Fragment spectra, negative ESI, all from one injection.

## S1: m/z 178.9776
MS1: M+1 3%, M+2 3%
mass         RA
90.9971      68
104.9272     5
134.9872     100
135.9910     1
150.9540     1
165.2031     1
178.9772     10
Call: No confident match or formula. RT 176 s. Collision energy 30.

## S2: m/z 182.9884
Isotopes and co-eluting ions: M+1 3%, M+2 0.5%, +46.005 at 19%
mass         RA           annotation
68.9946      60           CF3-
112.9847     100          C2F3O2-
Call: The ion is C3HF6O2-. Likely class: Organooxygen compounds. Confidence 0.99. RT 216 s. Collision energy 30.

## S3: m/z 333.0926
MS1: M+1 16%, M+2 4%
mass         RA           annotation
71.9902      6            C2H2NS-
74.0058      100          C2H4NS-
117.0336     1            C8H5O- (piece *C(=O)Cc1ccccc1)
171.0597     2
192.0486     32
193.0509     1
Call: Neutral formula C16H18N2O4S ([M-H]-); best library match Penicillin G, SMILES CC1(C)SC2C(NC(=O)Cc3ccccc3)C(=O)N2C1C(=O)O. Class: Carboxylic acids and derivatives. RT 244 s. Collision energy 30.

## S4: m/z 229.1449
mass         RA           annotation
57.9339      3
61.9871      4
68.9945      4
71.0127      4
89.0233      50           C3H5O3-
112.9847     39
157.1229     100          C9H17O2-
164.9809     4
165.0268     6
182.9547     8
210.9490     4
Call: Ion C12H21O4-, likely [M-H]- of C12H22O4; structure open. Confidence 0.99. RT 444 s. Collision energy 30.
Structure candidates for C12H22O4 [M-H]-, most likely first: 2-nonanoyloxypropanoic acid, CCCCCCCCC(=O)OC(C)C(=O)O (in silico): 0.17; not listed: 0.83

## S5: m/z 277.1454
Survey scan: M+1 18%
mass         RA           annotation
61.9872      12
93.0336      5            C6H5O-
107.0493     5            C7H7O-
121.0289     40           C7H5O2-
127.1121     67           C8H15O-
130.9833     23
134.0366     100          C8H6O2-•
147.0081     11
158.1821     5
158.9777     13
165.0378     6
165.0496     8
252.9954     6
277.1466     35
Call: The ion is C16H21O4-. Likely class: Benzene and substituted derivatives. Confidence 1.00. RT 457 s. Collision energy 30.

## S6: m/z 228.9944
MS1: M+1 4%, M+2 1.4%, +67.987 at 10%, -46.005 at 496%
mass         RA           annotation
61.9872      7
68.9945      32           CF3-
112.9846     100          C2F3O2-
138.9642     11
181.0199     7
182.9561     12
182.9882     26           C3HF6O2-
Call: The ion is C4H3F6O4-. Confidence 0.95. RT 464 s. Collision energy 30.

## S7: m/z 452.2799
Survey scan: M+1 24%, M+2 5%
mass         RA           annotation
78.9579      12           O3P-
111.9724     1
119.8620     1
140.0116     3            C2H7NO4P-
165.0440     2
196.0377     6
208.9983     2
217.9666     2
255.2338     100
256.2381     6
288.8551     2
342.7758     2
362.7789     2
432.0235     2
452.2810     17
Call: LPE 16:0, C21H44NO7P, [M-H]- (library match). Branching and the place of the chain on the backbone are not determined. Belongs to lysophosphatidylethanolamine. RT 465 s. Collision energy 30.

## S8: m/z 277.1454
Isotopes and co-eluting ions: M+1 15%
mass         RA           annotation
61.9872      5
90.0492      5
121.0286     100          C7H5O2-
147.1067     5
191.8911     5
277.1479     36
Call: The ion is C16H21O4-. Confidence 0.95. RT 508 s. Collision energy 30.

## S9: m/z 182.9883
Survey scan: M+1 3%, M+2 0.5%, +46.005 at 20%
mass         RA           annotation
68.9946      57           CF3-
112.9847     100          C2F3O2-
Call: The ion is C3HF6O2-. Likely class: Organooxygen compounds. Confidence 0.99. RT 526 s. Collision energy 30.

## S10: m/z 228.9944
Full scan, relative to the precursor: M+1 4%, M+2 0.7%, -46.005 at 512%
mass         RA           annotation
61.9589      4
61.9871      8
68.9945      24           CF3-
112.9848     100          C2F3O2-
129.9118     5
161.0829     6
165.0258     6
165.0484     7
182.9884     23
Call: The ion is C4H3F6O4-. Likely class: Organooxygen compounds. Another ion of the same compound would help confirm this. Confidence 0.97. RT 529 s. Collision energy 30.

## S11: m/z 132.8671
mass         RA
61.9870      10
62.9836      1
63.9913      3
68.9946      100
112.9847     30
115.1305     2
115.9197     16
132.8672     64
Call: Not annotated. RT 538 s. Collision energy 30.

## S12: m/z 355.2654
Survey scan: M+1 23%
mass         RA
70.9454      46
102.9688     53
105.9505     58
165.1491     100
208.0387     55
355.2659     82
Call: No confident match or formula. RT 643 s. Collision energy 30.

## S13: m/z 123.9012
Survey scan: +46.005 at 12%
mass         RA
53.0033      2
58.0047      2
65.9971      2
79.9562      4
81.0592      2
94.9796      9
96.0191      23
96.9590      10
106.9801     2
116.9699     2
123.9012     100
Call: No confident match or formula. RT 881 s. Collision energy 30.

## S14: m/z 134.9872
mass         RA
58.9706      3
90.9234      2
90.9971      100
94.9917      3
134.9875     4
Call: The ion is C2H3N2O3S-. Confidence 0.96. RT 939 s. Collision energy 30.

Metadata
Source: Homo sapiens
Instrument: Thermo Q Exactive Orbitrap
Run details: material: cultured cells; time: 24 h; method: negative mode, reversed phase; strain: 5637 bladder cancer cell line; treatment: normoxia (control); chromatography: Reversed phase; Acquity UPLC HSS T3 (150 x 2.1mm,1.8um)
Study: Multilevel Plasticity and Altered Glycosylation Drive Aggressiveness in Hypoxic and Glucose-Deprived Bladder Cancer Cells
